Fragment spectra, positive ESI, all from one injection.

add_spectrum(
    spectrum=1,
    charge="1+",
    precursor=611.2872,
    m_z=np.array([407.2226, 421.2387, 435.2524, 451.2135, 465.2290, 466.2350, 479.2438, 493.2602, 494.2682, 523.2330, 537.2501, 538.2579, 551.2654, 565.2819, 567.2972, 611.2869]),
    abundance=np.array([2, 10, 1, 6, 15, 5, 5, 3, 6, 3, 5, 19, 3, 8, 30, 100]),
    annotation=["C26H31O4+", "", "", "", "", "", "C29H35O6+", "", "", "", "C32H33N4O4+", "C32H34N4O4+•", "C33H35N4O4+", "C34H37N4O4+", "C34H39N4O4+", "precursor"]
)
C35H39N4O6+; most likely C35H38N4O6 as [M+H]+. No structure assigned. Likely class: Tetrapyrroles and derivatives. (p = 0.97). Elutes at 6.4 min.
Chance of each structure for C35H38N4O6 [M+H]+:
  CCC1=C(C)C2=NC1=CC1=NC(=C(CC(=O)OC)C3=NC(=CC4=NC(=C2)C(CC)=C4C)C(C)C3CCC(=O)O)C(C(=O)O)=C1C (in silico) (6%)
  CCC1c2cc3[nH]c4c(c3C)C(=O)C(C(=O)O)c4c3nc(cc4[nH]c(cc(n2)C1C)c(C(C)=O)c4C)C(C)C3CCC(=O)OC (6%)
  not listed (88%)

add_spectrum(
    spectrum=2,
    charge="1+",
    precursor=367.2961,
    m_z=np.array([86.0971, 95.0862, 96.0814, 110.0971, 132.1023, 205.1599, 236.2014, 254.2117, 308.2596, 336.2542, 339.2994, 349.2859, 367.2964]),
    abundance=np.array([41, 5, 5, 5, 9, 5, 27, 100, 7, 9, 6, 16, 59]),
    annotation=["C5H12N+", "C7H11+", "C6H10N+", "C7H12N+", "C6H14NO2+", "C14H21O+", "C15H26NO+", "C15H28NO2+", "C19H34NO2+", "C20H34NO3+", "", "C21H37N2O2+", "precursor"]
)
Composition C21H39N2O3+; not identified further. (p = 0.97). Elutes at 7.0 min.

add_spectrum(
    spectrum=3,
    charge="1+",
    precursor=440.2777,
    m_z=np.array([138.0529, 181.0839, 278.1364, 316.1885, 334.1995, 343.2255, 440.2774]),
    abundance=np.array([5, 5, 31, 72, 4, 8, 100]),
    annotation=["C5H9NNaO2+", "C8H14NaO3+", "C13H21NNaO4+", "C17H27NNaO3+", "C17H29NNaO4+", "C20H32NaO3+", "precursor"]
)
Composition C25H39NNaO4+; not identified further. This ion alone may not settle the call. (p = 0.97). Elutes at 6.9 min.

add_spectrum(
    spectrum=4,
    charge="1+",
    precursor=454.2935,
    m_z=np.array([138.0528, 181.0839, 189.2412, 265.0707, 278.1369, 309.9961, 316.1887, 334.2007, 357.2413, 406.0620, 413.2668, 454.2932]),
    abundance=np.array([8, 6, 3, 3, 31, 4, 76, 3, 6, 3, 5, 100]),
    annotation=["C5H9NNaO2+", "C8H14NaO3+", "", "", "C13H21NNaO4+", "", "C17H27NNaO3+", "C17H29NNaO4+", "C21H34NaO3+", "", "C24H38NaO4+", "precursor"]
)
Composition C26H41NNaO4+; not identified further. This ion alone may not settle the call. (p = 0.97). Elutes at 7.4 min.

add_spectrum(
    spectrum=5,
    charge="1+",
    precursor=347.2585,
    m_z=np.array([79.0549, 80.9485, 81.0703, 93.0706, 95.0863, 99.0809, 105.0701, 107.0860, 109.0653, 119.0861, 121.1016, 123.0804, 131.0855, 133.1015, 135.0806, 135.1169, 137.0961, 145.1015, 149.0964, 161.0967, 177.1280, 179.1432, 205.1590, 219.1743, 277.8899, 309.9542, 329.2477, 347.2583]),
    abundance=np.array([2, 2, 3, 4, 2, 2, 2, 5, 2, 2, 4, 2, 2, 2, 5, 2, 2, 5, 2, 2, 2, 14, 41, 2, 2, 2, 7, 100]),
    annotation=["C6H7+", "", "C6H9+", "C7H9+", "C7H11+", "C6H11O+", "C8H9+", "C8H11+", "C7H9O+", "C9H11+", "C9H13+", "C8H11O+", "C10H11+", "C10H13+", "C9H11O+", "C10H15+", "C9H13O+", "C11H13+", "C10H13O+", "C11H13O+", "C12H17O+", "C12H19O+", "C14H21O+", "C15H23O+", "", "", "C22H33O2+", "precursor"]
)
Composition C22H35O3+; not identified further. (p = 0.99). Elutes at 7.0 min.

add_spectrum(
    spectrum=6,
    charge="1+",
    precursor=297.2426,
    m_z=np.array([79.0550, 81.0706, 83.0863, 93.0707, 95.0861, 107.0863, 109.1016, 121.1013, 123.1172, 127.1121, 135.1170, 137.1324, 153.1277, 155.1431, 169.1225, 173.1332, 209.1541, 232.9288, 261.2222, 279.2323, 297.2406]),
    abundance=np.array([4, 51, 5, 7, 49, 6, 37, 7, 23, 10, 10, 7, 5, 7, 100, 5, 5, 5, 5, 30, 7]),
    annotation=["C6H7+", "C6H9+", "C6H11+", "C7H9+", "C7H11+", "C8H11+", "C8H13+", "C9H13+", "C9H15+", "C8H15O+", "C10H15+", "C10H17+", "", "", "C10H17O2+", "", "C13H21O2+", "", "", "C18H31O2+", "precursor"]
)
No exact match. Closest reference: FA 18:2 ([M+H-H2O]+ 263.2369), shifted by +34.0055 (+H2O2). 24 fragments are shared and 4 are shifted. Ion formula C18H33O3+. Treat the relationship as a lead only. Elutes at 6.8 min.

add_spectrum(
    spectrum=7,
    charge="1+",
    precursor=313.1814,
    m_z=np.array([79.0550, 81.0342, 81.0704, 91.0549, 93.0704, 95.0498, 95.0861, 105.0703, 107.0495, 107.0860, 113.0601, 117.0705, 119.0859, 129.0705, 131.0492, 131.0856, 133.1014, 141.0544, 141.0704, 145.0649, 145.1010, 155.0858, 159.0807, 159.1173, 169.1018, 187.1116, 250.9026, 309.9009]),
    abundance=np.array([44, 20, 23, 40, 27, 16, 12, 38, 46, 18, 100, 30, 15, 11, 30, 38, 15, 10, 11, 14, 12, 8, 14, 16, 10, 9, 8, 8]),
    annotation=["C6H7+", "C5H5O+", "C6H9+", "C7H7+", "C7H9+", "C6H7O+", "C7H11+", "C8H9+", "C7H7O+", "C8H11+", "C6H9O2+", "C9H9+", "C9H11+", "C10H9+", "C9H7O+", "C10H11+", "C10H13+", "C7H9O3+", "C11H9+", "C10H9O+", "C11H13+", "C12H11+", "C11H11O+", "C12H15+", "C13H13+", "C13H15O+", "", ""]
)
Composition C20H25O3+; not identified further. (p = 0.99). Elutes at 6.3 min.

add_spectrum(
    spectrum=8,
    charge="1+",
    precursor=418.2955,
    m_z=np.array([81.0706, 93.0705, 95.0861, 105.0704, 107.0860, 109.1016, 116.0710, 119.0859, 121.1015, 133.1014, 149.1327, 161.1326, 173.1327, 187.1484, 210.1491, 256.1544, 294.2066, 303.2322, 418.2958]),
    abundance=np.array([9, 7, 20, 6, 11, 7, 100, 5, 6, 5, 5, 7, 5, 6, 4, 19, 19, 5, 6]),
    annotation=["C6H9+", "C7H9+", "C7H11+", "C8H9+", "C8H11+", "C8H13+", "C5H10NO2+", "C9H11+", "C9H13+", "C10H13+", "C11H17+", "C12H17+", "C13H17+", "C14H19+", "C12H20NO2+", "C13H22NO4+", "C17H28NO3+", "C20H31O2+", "precursor"]
)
Composition C25H40NO4+; not identified further. (p = 0.99). Elutes at 6.9 min.

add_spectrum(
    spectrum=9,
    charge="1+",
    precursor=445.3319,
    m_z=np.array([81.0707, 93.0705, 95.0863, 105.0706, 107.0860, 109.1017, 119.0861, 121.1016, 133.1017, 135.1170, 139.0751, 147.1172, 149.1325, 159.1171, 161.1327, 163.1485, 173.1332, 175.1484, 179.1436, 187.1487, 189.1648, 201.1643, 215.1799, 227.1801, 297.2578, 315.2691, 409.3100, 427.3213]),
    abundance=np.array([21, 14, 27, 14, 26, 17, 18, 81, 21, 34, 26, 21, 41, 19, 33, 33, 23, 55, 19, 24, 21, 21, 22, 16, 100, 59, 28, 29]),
    annotation=["C6H9+", "C7H9+", "C7H11+", "C8H9+", "C8H11+", "C8H13+", "C9H11+", "C9H13+", "C10H13+", "C10H15+", "C8H11O2+", "C11H15+", "C11H17+", "C12H15+", "C12H17+", "C12H19+", "C13H17+", "C13H19+", "C12H19O+", "C14H19+", "C14H21+", "C15H21+", "C16H23+", "C17H23+", "C22H33+", "C22H35O+", "C28H41O2+", "C28H43O3+"]
)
Composition C28H45O4+; not identified further. (p = 0.99). Elutes at 6.7 min.

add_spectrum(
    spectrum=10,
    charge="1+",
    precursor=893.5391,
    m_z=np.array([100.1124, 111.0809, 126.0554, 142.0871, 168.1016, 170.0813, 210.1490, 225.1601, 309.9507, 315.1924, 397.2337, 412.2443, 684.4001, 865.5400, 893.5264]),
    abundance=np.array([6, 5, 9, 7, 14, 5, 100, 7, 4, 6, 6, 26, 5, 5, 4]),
    annotation=["C6H14N+", "C7H11O+", "C6H8NO2+", "C7H12NO2+", "", "C8H12NO3+", "C12H20NO2+", "C12H21N2O2+", "", "C15H27N2O5+", "", "", "C36H54N5O8+", "", ""]
)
C48H73N6O10+; most likely C48H72N6O10 as [M+H]+. No structure assigned. (p = 0.97). Elutes at 6.6 min.
Chance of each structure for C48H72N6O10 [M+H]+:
  Homodolastatin 16, CCC(C)C1C(=O)N2CCCC2C(=O)NC(C(C)Cc2ccccc2)C(=O)N2CCCC2C(=O)NC(C(C)C)C(C)C(=O)OC(C)C(=O)N2CCCC2C(=O)OC(C(C)C)C(=O)N1C (45%)
  CCC(C)C1C(=O)N2CCCC2C(=O)NC(C(C)Cc2ccccc2)C(=O)C2CCC(N2)C(=O)NC(C(C)C)C(C)C(=O)OC(C)C(=O)N2CCCC2C(=O)OC(C(C)C)C(=O)N1C (10%)
  not listed (45%)

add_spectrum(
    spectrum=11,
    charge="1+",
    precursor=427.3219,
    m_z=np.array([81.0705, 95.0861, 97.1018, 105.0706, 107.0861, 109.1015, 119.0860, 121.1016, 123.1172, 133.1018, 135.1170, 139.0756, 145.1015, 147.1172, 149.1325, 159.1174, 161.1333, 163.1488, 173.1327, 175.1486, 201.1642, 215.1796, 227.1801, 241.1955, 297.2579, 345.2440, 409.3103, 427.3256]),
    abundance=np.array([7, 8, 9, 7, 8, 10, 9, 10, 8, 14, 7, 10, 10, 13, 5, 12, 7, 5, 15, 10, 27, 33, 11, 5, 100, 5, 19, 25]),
    annotation=["C6H9+", "C7H11+", "C7H13+", "C8H9+", "C8H11+", "C8H13+", "C9H11+", "C9H13+", "C9H15+", "C10H13+", "C10H15+", "C8H11O2+", "C11H13+", "C11H15+", "C11H17+", "C12H15+", "C12H17+", "C12H19+", "C13H17+", "C13H19+", "C15H21+", "C16H23+", "C17H23+", "C18H25+", "C22H33+", "C22H33O3+", "C28H41O2+", "precursor"]
)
Composition C28H43O3+; not identified further. (p = 0.99) May be an in-source fragment of scan 9. Elutes at 6.7 min.

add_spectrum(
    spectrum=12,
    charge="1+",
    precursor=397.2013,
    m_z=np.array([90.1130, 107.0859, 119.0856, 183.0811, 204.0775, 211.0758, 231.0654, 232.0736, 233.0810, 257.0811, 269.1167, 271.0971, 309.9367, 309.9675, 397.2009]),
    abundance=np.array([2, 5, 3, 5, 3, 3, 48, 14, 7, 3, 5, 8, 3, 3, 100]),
    annotation=["", "C8H11+", "C9H11+", "C13H11O+", "", "C14H11O2+", "C13H11O4+", "C13H12O4+•", "C13H13O4+", "C15H13O4+", "", "C16H15O4+", "", "", "precursor"]
)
Tentative composition C24H29O5+. (p = 0.76). Elutes at 6.4 min.

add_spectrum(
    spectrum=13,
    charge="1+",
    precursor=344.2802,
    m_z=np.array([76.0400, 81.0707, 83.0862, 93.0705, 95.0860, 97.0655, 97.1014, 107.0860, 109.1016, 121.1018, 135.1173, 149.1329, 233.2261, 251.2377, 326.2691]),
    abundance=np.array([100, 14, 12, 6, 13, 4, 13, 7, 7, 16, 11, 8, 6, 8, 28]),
    annotation=["C2H6NO2+", "C6H9+", "C6H11+", "C7H9+", "C7H11+", "C6H9O+", "C7H13+", "C8H11+", "C8H13+", "C9H13+", "C10H15+", "C11H17+", "", "C17H31O+", "C19H36NO3+"]
)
Composition C19H38NO4+; not identified further. (p = 1.00). Elutes at 6.8 min.

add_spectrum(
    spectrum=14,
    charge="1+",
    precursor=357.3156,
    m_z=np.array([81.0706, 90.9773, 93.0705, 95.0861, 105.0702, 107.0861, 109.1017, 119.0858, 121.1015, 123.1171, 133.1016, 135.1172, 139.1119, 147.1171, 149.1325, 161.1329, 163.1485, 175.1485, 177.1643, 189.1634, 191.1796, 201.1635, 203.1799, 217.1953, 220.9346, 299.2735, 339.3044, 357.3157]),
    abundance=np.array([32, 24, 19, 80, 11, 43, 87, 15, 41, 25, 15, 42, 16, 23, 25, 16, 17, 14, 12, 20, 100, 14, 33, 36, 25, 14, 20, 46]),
    annotation=["C6H9+", "", "C7H9+", "C7H11+", "C8H9+", "C8H11+", "C8H13+", "C9H11+", "C9H13+", "C9H15+", "C10H13+", "C10H15+", "C9H15O+", "C11H15+", "C11H17+", "C12H17+", "C12H19+", "C13H19+", "C13H21+", "", "C14H23+", "", "C15H23+", "C16H25+", "", "C22H35+", "", "precursor"]
)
Composition C25H41O+; not identified further. (p = 0.99). Elutes at 7.2 min.

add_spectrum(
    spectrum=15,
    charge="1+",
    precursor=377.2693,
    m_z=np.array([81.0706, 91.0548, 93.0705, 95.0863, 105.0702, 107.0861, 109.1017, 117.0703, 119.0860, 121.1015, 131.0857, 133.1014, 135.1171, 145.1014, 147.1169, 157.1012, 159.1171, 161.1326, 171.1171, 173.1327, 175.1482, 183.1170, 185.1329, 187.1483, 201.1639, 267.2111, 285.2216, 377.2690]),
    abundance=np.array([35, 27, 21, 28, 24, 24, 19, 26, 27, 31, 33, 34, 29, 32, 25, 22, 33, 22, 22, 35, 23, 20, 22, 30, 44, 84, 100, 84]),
    annotation=["C6H9+", "C7H7+", "C7H9+", "C7H11+", "C8H9+", "C8H11+", "C8H13+", "C9H9+", "C9H11+", "C9H13+", "C10H11+", "C10H13+", "C10H15+", "C11H13+", "C11H15+", "C12H13+", "C12H15+", "C12H17+", "C13H15+", "C13H17+", "C13H19+", "C14H15+", "C14H17+", "C14H19+", "C15H21+", "C20H27+", "C20H29O+", "precursor"]
)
Composition C23H37O4+; not identified further. (p = 1.00). Elutes at 7.0 min.

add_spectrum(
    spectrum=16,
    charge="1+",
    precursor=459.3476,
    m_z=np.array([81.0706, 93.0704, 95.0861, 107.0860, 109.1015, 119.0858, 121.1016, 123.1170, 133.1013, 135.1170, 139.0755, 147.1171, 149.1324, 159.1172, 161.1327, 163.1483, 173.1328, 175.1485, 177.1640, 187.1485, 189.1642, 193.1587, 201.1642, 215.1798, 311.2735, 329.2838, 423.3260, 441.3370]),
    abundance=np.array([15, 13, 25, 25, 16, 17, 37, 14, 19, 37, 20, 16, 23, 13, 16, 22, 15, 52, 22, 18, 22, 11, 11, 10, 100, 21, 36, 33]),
    annotation=["C6H9+", "C7H9+", "C7H11+", "C8H11+", "C8H13+", "C9H11+", "C9H13+", "C9H15+", "C10H13+", "C10H15+", "C8H11O2+", "C11H15+", "C11H17+", "C12H15+", "C12H17+", "C12H19+", "C13H17+", "C13H19+", "C13H21+", "C14H19+", "C14H21+", "C13H21O+", "C15H21+", "C16H23+", "C23H35+", "C23H37O+", "C29H43O2+", "C29H45O3+"]
)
Composition C29H47O4+; not identified further. (p = 1.00). Elutes at 7.1 min.

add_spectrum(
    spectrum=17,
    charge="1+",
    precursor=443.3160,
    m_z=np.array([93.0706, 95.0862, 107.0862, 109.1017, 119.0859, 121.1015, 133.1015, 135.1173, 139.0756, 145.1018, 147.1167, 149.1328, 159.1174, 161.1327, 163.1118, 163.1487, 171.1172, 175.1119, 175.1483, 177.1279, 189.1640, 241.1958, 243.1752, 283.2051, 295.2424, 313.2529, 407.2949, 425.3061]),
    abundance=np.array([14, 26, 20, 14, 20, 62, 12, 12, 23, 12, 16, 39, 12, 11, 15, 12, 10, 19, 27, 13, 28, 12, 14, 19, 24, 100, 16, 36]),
    annotation=["C7H9+", "C7H11+", "C8H11+", "C8H13+", "C9H11+", "C9H13+", "C10H13+", "C10H15+", "C8H11O2+", "C11H13+", "C11H15+", "C11H17+", "C12H15+", "C12H17+", "C11H15O+", "C12H19+", "C13H15+", "C12H15O+", "C13H19+", "C12H17O+", "C14H21+", "C18H25+", "C17H23O+", "", "C22H31+", "C22H33O+", "C28H39O2+", "C28H41O3+"]
)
Composition C28H43O4+; not identified further. (p = 0.97). Elutes at 7.3 min.

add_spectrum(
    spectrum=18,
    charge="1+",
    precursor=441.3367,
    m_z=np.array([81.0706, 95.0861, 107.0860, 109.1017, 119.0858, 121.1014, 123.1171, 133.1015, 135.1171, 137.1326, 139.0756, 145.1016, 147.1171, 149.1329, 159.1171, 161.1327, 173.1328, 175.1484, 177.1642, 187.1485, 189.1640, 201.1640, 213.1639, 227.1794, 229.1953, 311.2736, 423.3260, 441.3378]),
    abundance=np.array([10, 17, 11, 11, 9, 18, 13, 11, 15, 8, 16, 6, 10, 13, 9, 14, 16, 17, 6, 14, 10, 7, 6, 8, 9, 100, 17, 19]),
    annotation=["C6H9+", "C7H11+", "C8H11+", "C8H13+", "C9H11+", "C9H13+", "C9H15+", "C10H13+", "C10H15+", "C10H17+", "C8H11O2+", "C11H13+", "C11H15+", "C11H17+", "C12H15+", "C12H17+", "C13H17+", "C13H19+", "C13H21+", "C14H19+", "C14H21+", "C15H21+", "C16H21+", "C17H23+", "C17H25+", "C23H35+", "C29H43O2+", "precursor"]
)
Composition C29H45O3+; not identified further. (p = 1.00) Possibly an in-source product of scan 16. Elutes at 7.1 min.

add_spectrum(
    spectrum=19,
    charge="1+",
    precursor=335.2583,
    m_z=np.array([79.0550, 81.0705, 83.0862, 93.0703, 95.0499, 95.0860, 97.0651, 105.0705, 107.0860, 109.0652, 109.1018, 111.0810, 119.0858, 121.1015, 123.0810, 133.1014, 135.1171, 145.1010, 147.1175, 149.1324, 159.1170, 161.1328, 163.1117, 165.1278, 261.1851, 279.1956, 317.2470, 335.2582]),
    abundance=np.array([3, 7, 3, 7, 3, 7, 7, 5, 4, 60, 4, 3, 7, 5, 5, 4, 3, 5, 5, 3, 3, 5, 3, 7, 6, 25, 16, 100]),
    annotation=["C6H7+", "C6H9+", "C6H11+", "C7H9+", "C6H7O+", "C7H11+", "C6H9O+", "C8H9+", "C8H11+", "C7H9O+", "C8H13+", "C7H11O+", "C9H11+", "C9H13+", "C8H11O+", "C10H13+", "C10H15+", "C11H13+", "C11H15+", "C11H17+", "C12H15+", "C12H17+", "C11H15O+", "C11H17O+", "C17H25O2+", "C17H27O3+", "", "precursor"]
)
Composition C21H35O3+; not identified further. (p = 1.00). Elutes at 6.9 min.

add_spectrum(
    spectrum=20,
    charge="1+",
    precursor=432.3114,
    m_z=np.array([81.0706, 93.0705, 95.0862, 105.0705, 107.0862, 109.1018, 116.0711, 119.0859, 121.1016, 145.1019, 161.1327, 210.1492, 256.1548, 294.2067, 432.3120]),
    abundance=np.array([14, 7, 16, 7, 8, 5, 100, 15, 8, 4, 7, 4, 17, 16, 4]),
    annotation=["C6H9+", "C7H9+", "C7H11+", "C8H9+", "C8H11+", "C8H13+", "C5H10NO2+", "C9H11+", "C9H13+", "C11H13+", "C12H17+", "C12H20NO2+", "C13H22NO4+", "C17H28NO3+", "precursor"]
)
Composition C26H42NO4+; not identified further. (p = 0.99). Elutes at 7.4 min.

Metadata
Species: Stachytarpheta cayennensis
MS platform: Q Exactive
Extract: methanol-water (4:1)
Method: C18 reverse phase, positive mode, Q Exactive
Material: plant
Latitude and longitude as deposited: 21.64 N, 158.07 W
Dataset: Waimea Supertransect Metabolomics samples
